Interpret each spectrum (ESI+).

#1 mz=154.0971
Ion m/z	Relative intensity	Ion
54.0515	5
58.0310	6
68.0492	7	C4H6N+ (loss of C3H6N2O)
95.0600	100	C5H7N2+ (loss of C2H5NO)
95.9003	5
112.0865	21	C5H10N3+ (loss of C2H2O)
136.0868	5	C7H10N3+ (loss of H2O)
154.0969	14	C7H12N3O+ (precursor)
ID: Ion formula C7H12N3O+; adduct and structure open. RT 450 s. Energy setting: 35.

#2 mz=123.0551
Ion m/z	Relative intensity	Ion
54.0336	6	C3H4N+ (loss of C3H3NO)
68.0493	10	C4H6N+ (loss of C2HNO)
81.0444	100	C4H5N2+ (loss of C2H2O)
83.1116	3
95.0600	39	C5H7N2+ (loss of CO)
99.0550	9
123.0548	49	C6H7N2O+ (precursor)
ID: Ion formula C6H7N2O+; adduct and structure open. Likely class: Azoles. RT 459 s. Energy setting: 35.

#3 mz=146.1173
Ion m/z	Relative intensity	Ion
55.0540	14	C4H7+ (loss of C3H9NO2)
58.0094	4
62.9288	12
75.0947	4
83.0853	10	C6H11+ (loss of CH5NO2)
86.0597	14	C4H8NO+ (loss of C3H8O)
87.0436	6	C4H7O2+ (loss of C3H9N)
87.0631	24
100.1117	100	C6H14N+ (loss of CH2O2)
118.9668	5
ID: Ion formula C7H16NO2+; adduct and structure open. RT 443 s. Energy setting: 35.

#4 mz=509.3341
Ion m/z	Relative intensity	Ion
82.0361	4
86.0961	9	C5H12N+
86.1043	4
89.0594	7
124.9993	7	C2H6O4P+
184.0727	100	C5H15NO4P+
206.8348	4
246.0911	4
350.2252	4
509.3328	4	C24H50N2O7P+ (precursor)
ID: Ion formula C24H50N2O7P+; adduct and structure open. RT 460 s. Energy setting: 35.
Chance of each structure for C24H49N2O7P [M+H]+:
CCCCCCCCCCCCCCCC(=O)NC(COP(=O)([O-])OCC[N+](C)(C)C)C(=O)O: 14%
something else: 86%

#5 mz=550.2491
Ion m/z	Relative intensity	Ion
86.0961	6	C5H12N+
89.0593	6	C4H9O2+
136.0752	100	C8H10NO+
205.0969	6	C11H13N2O2+
223.1072	20	C11H15N2O3+
239.1021	9	C11H15N2O4+
312.1544	7	C14H22N3O5+
429.2129	18
447.2232	11
457.2082	6
ID: Likely formula C25H35N5O9 ([M+H]+, ion C25H36N5O9+). RT 438 s. Energy setting: 35.
Chance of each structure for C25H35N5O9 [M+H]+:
CC(C)CC(NC(=O)C1CCC(=O)N1)C(=O)NC(CO)C(=O)NC(Cc1ccc(O)cc1)C(=O)NCC(=O)O (in silico): 12%
CCC(C)C(NC(=O)C1CCC(=O)N1)C(=O)NC(CO)C(=O)NC(Cc1ccc(O)cc1)C(=O)NCC(=O)O (in silico): 4%
something else: 84%

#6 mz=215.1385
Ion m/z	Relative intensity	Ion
70.0648	100	C4H8N+
215.1385	11	C10H19N2O3+ (precursor)
ID: Ion formula C10H19N2O3+; adduct and structure open. RT 451 s. Energy setting: 35.

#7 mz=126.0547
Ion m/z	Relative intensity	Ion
53.0383	8	C4H5+ (loss of C2H3NO2)
54.0336	5	C3H4N+ (loss of C3H4O2)
56.0492	4	C3H6N+ (loss of C3H2O2)
56.9645	3
71.0124	7	C3H3O2+ (loss of C3H5N)
80.0491	4	C5H6N+ (loss of CH2O2)
81.0332	7	C5H5O+ (loss of CH3NO)
84.9593	5
109.0280	3	C6H5O2+ (loss of NH3)
126.0545	100	C6H8NO2+ (precursor)
ID: Likely formula C6H7NO2 ([M+H]+, ion C6H8NO2+). RT 437 s. Energy setting: 35.
Chance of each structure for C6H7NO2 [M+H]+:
2-methyl-4H-1,4-oxazepin-5-one, CC1=CNC(=O)C=CO1: 6%
Cc1occc(=O)c1N (in silico): 4%
Cc1c(N)occc1=O (in silico): 3%
something else: 87%

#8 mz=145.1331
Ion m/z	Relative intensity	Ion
62.9288	29
85.0757	11	C4H9N2+ (loss of C3H8O)
86.0597	100	C4H8NO+ (loss of C3H9N)
103.0862	5	C4H11N2O+ (loss of C3H6)
103.9551	5
121.9657	25
ID: Likely formula C7H16N2O ([M+H]+, ion C7H17N2O+). RT 452 s. Energy setting: 35.

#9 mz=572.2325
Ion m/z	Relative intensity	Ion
87.0438	5	C4H7O2+
89.0594	19	C4H9O2+
133.0857	8	C6H13O3+
177.1116	6	C8H17O4+
385.3123	4
395.8061	4
469.2060	11	C24H29N4O6+
505.9191	4
515.2094	7	C23H32N4NaO8+ (loss of C2H3NO)
572.2313	100	C25H35N5NaO9+ (precursor)
ID: Likely formula C25H35N5O9 ([M+Na]+, ion C25H35N5NaO9+). Another ion of the same compound would help confirm this. RT 461 s. Energy setting: 35.

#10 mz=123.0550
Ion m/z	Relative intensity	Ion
54.0336	6	C3H4N+ (loss of C3H3NO)
68.0492	10	C4H6N+ (loss of C2HNO)
81.0444	100	C4H5N2+ (loss of C2H2O)
95.0600	37	C5H7N2+ (loss of CO)
99.0549	7
123.0548	35	C6H7N2O+ (precursor)
ID: Ion formula C6H7N2O+; adduct and structure open. RT 456 s. Energy setting: 35.

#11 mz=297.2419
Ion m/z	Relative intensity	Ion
67.0539	94	C5H7+
81.0697	91	C6H9+
95.0852	100	C7H11+
183.1370	80	C11H19O2+
193.1733	71
212.1601	77
250.2708	71
251.2366	84	C17H31O+ (loss of CH2O2)
ID: Ion formula C18H33O3+; adduct and structure open. RT 451 s. Energy setting: 35.

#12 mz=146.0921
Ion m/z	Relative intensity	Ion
55.0540	11	C4H7+ (loss of CH5N3O2)
60.0554	25
69.0332	18	C4H5O+ (loss of CH7N3O)
86.0597	100	C4H8NO+ (loss of CH4N2O)
87.0437	93	C4H7O2+ (loss of CH5N3)
87.0630	21
100.1117	55
104.0702	13	C4H10NO2+ (loss of CH2N2)
111.0549	12	C5H7N2O+ (loss of H2O + NH3)
146.0920	67	C5H12N3O2+ (precursor)
ID: Likely formula C5H11N3O2 ([M+H]+, ion C5H12N3O2+). RT 448 s. Energy setting: 35.
Chance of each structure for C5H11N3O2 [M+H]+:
4-guanidinobutanoic acid, NC(N)=NCCCC(=O)O: 30%
4-(hydrazinylmethylideneamino)butanoic acid, NN=CNCCCC(=O)O: 18%
something else: 52%

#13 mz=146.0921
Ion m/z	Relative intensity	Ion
60.0554	22
69.0332	17	C4H5O+ (loss of CH7N3O)
86.0597	100	C4H8NO+ (loss of CH4N2O)
87.0437	96	C4H7O2+ (loss of CH5N3)
87.0631	12
100.1116	9
104.0702	10	C4H10NO2+ (loss of CH2N2)
111.0550	11	C5H7N2O+ (loss of H2O + NH3)
128.0813	9	C5H10N3O+ (loss of H2O)
146.0920	71	C5H12N3O2+ (precursor)
ID: Likely formula C5H11N3O2 ([M+H]+, ion C5H12N3O2+). RT 453 s. Energy setting: 35.
Chance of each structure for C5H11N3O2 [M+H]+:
4-guanidinobutanoic acid, NC(N)=NCCCC(=O)O: 40%
4-(hydrazinylmethylideneamino)butanoic acid, NN=CNCCCC(=O)O: 9%
something else: 51%

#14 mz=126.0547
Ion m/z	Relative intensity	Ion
53.0384	10	C4H5+ (loss of C2H3NO2)
56.0492	6	C3H6N+ (loss of C3H2O2)
56.9645	5
70.0648	4	C4H8N+ (loss of C2O2)
71.0125	6	C3H3O2+ (loss of C3H5N)
80.0491	4	C5H6N+ (loss of CH2O2)
81.0332	7	C5H5O+ (loss of CH3NO)
84.9594	6
108.0439	5	C6H6NO+ (loss of H2O)
126.0546	100	C6H8NO2+ (precursor)
ID: Likely formula C6H7NO2 ([M+H]+, ion C6H8NO2+). RT 443 s. Energy setting: 35.
Chance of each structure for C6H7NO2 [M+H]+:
7-methyl-4H-1,4-oxazepin-5-one, CC1=CC(=O)NC=CO1: 9%
2-methyl-4H-1,4-oxazepin-5-one, CC1=CNC(=O)C=CO1: 6%
Cc1occc(=O)c1N (in silico): 4%
2-methyl-1,4-oxazepin-6-ol, CC1=CN=CC(O)=CO1: 3%
Cc1c(N)occc1=O (in silico): 3%
something else: 75%

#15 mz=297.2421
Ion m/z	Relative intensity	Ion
67.0540	100	C5H7+
79.0539	54	C6H7+
81.0696	70	C6H9+
95.0853	62	C7H11+
173.8848	58
183.1375	97	C11H19O2+
220.9989	59
235.7419	60
259.0044	53
270.9893	54
ID: Ion formula C18H33O3+; adduct and structure open. RT 457 s. Energy setting: 35.

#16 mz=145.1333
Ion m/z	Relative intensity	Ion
60.0805	3
62.9288	24
85.0757	10	C4H9N2+ (loss of C3H8O)
86.0597	100	C4H8NO+ (loss of C3H9N)
103.0862	4	C4H11N2O+ (loss of C3H6)
121.9657	16
ID: Likely formula C7H16N2O ([M+H]+, ion C7H17N2O+). RT 448 s. Energy setting: 35.

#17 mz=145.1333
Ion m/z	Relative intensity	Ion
62.9288	37
69.0696	7	C5H9+ (loss of C2H8N2O)
85.0757	13	C4H9N2+ (loss of C3H8O)
86.0597	100	C4H8NO+ (loss of C3H9N)
86.0961	41	C5H12N+ (loss of C2H5NO)
103.0862	6	C4H11N2O+ (loss of C3H6)
103.9552	7
121.9658	28
128.1066	11	C7H14NO+ (loss of NH3)
145.1332	7	C7H17N2O+ (precursor)
ID: Likely formula C7H16N2O ([M+H]+, ion C7H17N2O+). RT 458 s. Energy setting: 35.

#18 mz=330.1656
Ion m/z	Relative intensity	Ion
60.0441	42	C2H6NO+
84.0441	58	C4H6NO+
86.0961	94	C5H12N+
88.0388	18	C3H6NO2+
98.9837	20
106.0495	100	C3H8NO3+
135.0211	14
197.1279	76	C10H17N2O2+
283.2463	16
312.1543	35	C14H22N3O5+ (loss of H2O)
ID: Ion formula C14H24N3O6+; adduct and structure open. Likely class: Carboxylic acids and derivatives. RT 441 s. Energy setting: 35.
Chance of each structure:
Glu-Leu-Ser, CC(C)CC(NC(=O)C(N)CCC(=O)O)C(=O)NC(CO)C(=O)O as [M+H-H2O]+: 12%
CC(C)CC(NC(=O)C1CCC(=O)N1)C(=O)NC(CO)C(=O)O as [M+H]+ (in silico): 7%
Glu-Ile-Ser, CCC(C)C(NC(=O)C(N)CCC(=O)O)C(=O)NC(CO)C(=O)O as [M+H-H2O]+: 4%
something else: 77%

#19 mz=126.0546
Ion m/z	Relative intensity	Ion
53.0383	7	C4H5+ (loss of C2H3NO2)
55.0540	3	C4H7+ (loss of C2HNO2)
56.0492	4	C3H6N+ (loss of C3H2O2)
70.0648	4	C4H8N+ (loss of C2O2)
71.0125	5	C3H3O2+ (loss of C3H5N)
80.0491	5	C5H6N+ (loss of CH2O2)
81.0332	6	C5H5O+ (loss of CH3NO)
84.9594	4
108.0440	4	C6H6NO+ (loss of H2O)
126.0545	100	C6H8NO2+ (precursor)
ID: Likely formula C6H7NO2 ([M+H]+, ion C6H8NO2+). RT 440 s. Energy setting: 35.
Chance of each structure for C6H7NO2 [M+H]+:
2-methyl-4H-1,4-oxazepin-5-one, CC1=CNC(=O)C=CO1: 6%
Cc1occc(=O)c1N (in silico): 4%
Cc1c(N)occc1=O (in silico): 3%
something else: 87%

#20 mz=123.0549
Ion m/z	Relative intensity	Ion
54.0336	7	C3H4N+ (loss of C3H3NO)
68.0492	10	C4H6N+ (loss of C2HNO)
81.0444	100	C4H5N2+ (loss of C2H2O)
95.0600	38	C5H7N2+ (loss of CO)
99.0549	4
123.0549	32	C6H7N2O+ (precursor)
ID: Ion formula C6H7N2O+; adduct and structure open. Likely class: Azoles. RT 453 s. Energy setting: 35.

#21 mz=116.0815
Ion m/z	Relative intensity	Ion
55.0288	4
56.0492	9	C3H6N+ (loss of CH4N2O)
57.0332	14	C3H5O+ (loss of CH5N3)
60.0553	20
69.0444	6	C3H5N2+ (loss of CH5NO)
70.0648	10
72.0553	19
74.0597	6
98.0709	100	C4H8N3+ (loss of H2O)
116.0814	88	C4H10N3O+ (precursor)
ID: Likely formula C4H9N3O ([M+H]+, ion C4H10N3O+). RT 439 s. Energy setting: 35.
Chance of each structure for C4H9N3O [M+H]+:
2-amino-1,4,5,6-tetrahydropyrimidin-6-ol, NC1=NCCC(O)N1: 34%
2-(3-oxopropyl)guanidine, NC(N)=NCCC=O: 4%
something else: 62%

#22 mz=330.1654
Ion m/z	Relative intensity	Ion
60.0441	44	C2H6NO+
60.0457	10
84.0440	39	C4H6NO+
86.0961	100	C5H12N+
88.0389	9	C3H6NO2+
98.9838	12
106.0495	93	C3H8NO3+
197.1279	61	C10H17N2O2+
225.1227	14	C11H17N2O3+
312.1547	17	C14H22N3O5+ (loss of H2O)
ID: Ion formula C14H24N3O6+; adduct and structure open. RT 437 s. Energy setting: 35.
Chance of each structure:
Glu-Leu-Ser, CC(C)CC(NC(=O)C(N)CCC(=O)O)C(=O)NC(CO)C(=O)O as [M+H-H2O]+: 12%
CC(C)CC(NC(=O)C1CCC(=O)N1)C(=O)NC(CO)C(=O)O as [M+H]+ (in silico): 7%
Glu-Ile-Ser, CCC(C)C(NC(=O)C(N)CCC(=O)O)C(=O)NC(CO)C(=O)O as [M+H-H2O]+: 4%
something else: 77%

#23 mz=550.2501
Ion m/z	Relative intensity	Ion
86.0961	7	C5H12N+
136.0753	100	C8H10NO+
197.1279	9	C10H17N2O2+
223.1072	24	C11H15N2O3+
239.1020	21	C11H15N2O4+
251.1020	9	C12H15N2O4+
326.1345	6
429.2131	9
447.2239	8
457.2079	8	C23H29N4O6+ (loss of C2H7NO3)
ID: Likely formula C25H35N5O9 ([M+H]+, ion C25H36N5O9+). RT 461 s. Energy setting: 35.
Chance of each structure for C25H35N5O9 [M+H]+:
CC(C)CC(NC(=O)C1CCC(=O)N1)C(=O)NC(CO)C(=O)NC(Cc1ccc(O)cc1)C(=O)NCC(=O)O (in silico): 12%
CCC(C)C(NC(=O)C1CCC(=O)N1)C(=O)NC(CO)C(=O)NC(Cc1ccc(O)cc1)C(=O)NCC(=O)O (in silico): 4%
something else: 84%

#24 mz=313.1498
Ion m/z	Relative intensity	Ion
70.0648	100	C4H8N+
86.0596	11	C4H8NO+
102.0058	5
114.0545	35	C5H8NO2+
115.0861	72	C5H11N2O+
142.0493	19	C6H8NO3+
171.0758	8	C7H11N2O3+
181.0601	14	C8H9N2O3+
199.0714	6	C8H11N2O4+
295.1393	18	C13H19N4O4+ (loss of H2O)
ID: Ion formula C13H21N4O5+; adduct and structure open. RT 460 s. Energy setting: 35.

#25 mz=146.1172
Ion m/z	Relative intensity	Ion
55.0540	17	C4H7+ (loss of C3H9NO2)
60.0554	20
62.9288	7
69.0332	16	C4H5O+ (loss of C3H11NO)
86.0597	100	C4H8NO+ (loss of C3H8O)
87.0437	87	C4H7O2+ (loss of C3H9N)
87.0631	18
100.1117	68	C6H14N+ (loss of CH2O2)
104.0702	18	C4H10NO2+ (loss of C3H6)
128.0813	9
ID: Ion formula C7H16NO2+; adduct and structure open. RT 447 s. Energy setting: 35.

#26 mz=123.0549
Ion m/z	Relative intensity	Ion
54.0336	7	C3H4N+ (loss of C3H3NO)
68.0492	10	C4H6N+ (loss of C2HNO)
81.0444	100	C4H5N2+ (loss of C2H2O)
95.0600	35	C5H7N2+ (loss of CO)
99.0550	6
123.0549	38	C6H7N2O+ (precursor)
ID: Ion formula C6H7N2O+; adduct and structure open. RT 446 s. Energy setting: 35.

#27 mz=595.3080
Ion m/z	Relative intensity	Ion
79.9662	13
104.1065	14	C5H14NO+
130.8477	12
136.0751	100	C8H10NO+
223.1073	23	C11H15N2O3+
270.7982	13
447.2218	20	C22H31N4O6+
457.2066	24
475.2162	25	C23H31N4O7+
ID: Likely formula C27H39N5O9 ([M+NH4]+, ion C27H43N6O9+). RT 444 s. Energy setting: 35.

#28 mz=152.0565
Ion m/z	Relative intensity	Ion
55.0288	7	C2H3N2+ (loss of C3H3N3O)
64.0194	7
83.9572	6
104.8635	6
110.0345	27	C4H4N3O+ (loss of CH2N2)
122.9636	6
128.0450	13
135.0299	13	C5H3N4O+ (loss of NH3)
152.0563	100	C5H6N5O+ (precursor)
ID: Ion formula C5H6N5O+; adduct and structure open. Likely class: Imidazopyrimidines. RT 461 s. Energy setting: 35.

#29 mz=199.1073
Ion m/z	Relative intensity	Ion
55.0540	5	C4H7+
72.0441	11	C3H6NO+
74.0961	64	C4H12N+
83.0852	5	C6H11+
95.0600	93	C5H7N2+
100.0753	19	C5H10NO+ (loss of C4H5NO2)
139.0861	100	C7H11N2O+ (loss of C2H4O2)
153.1020	8	C8H13N2O+ (loss of CH2O2)
181.0966	97	C9H13N2O2+ (loss of H2O)
199.1072	52	C9H15N2O3+ (precursor)
ID: Ion formula C9H15N2O3+; adduct and structure open. RT 447 s. Energy setting: 35.

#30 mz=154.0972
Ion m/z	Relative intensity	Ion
68.0492	6	C4H6N+ (loss of C3H6N2O)
83.0601	4	C4H7N2+ from *Cc1cnc[nH]1
95.0600	100	C5H7N2+ from *CCc1cnc[nH]1
112.0865	18	C5H10N3+ (loss of C2H2O)
136.0865	6	C7H10N3+ (loss of H2O)
154.0971	10	C7H12N3O+ (precursor)
ID: Level 2: N-Acetylhistamine | C7H11N3O | [M+H]+ | CC(O)=NCCc1cnc[nH]1. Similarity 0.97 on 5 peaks. RT 443 s. Energy setting: 35.

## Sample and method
Organism or sample type: Homo sapiens
Mass spectrometer: Obitrap ID-X Tribrid
Decomposition stage: Skeletonised
Time: 872 days post-mortem
Material: tibial bone
Clinical group: deceased body donor
Method: HILIC, positive ESI, metabolomics
Title: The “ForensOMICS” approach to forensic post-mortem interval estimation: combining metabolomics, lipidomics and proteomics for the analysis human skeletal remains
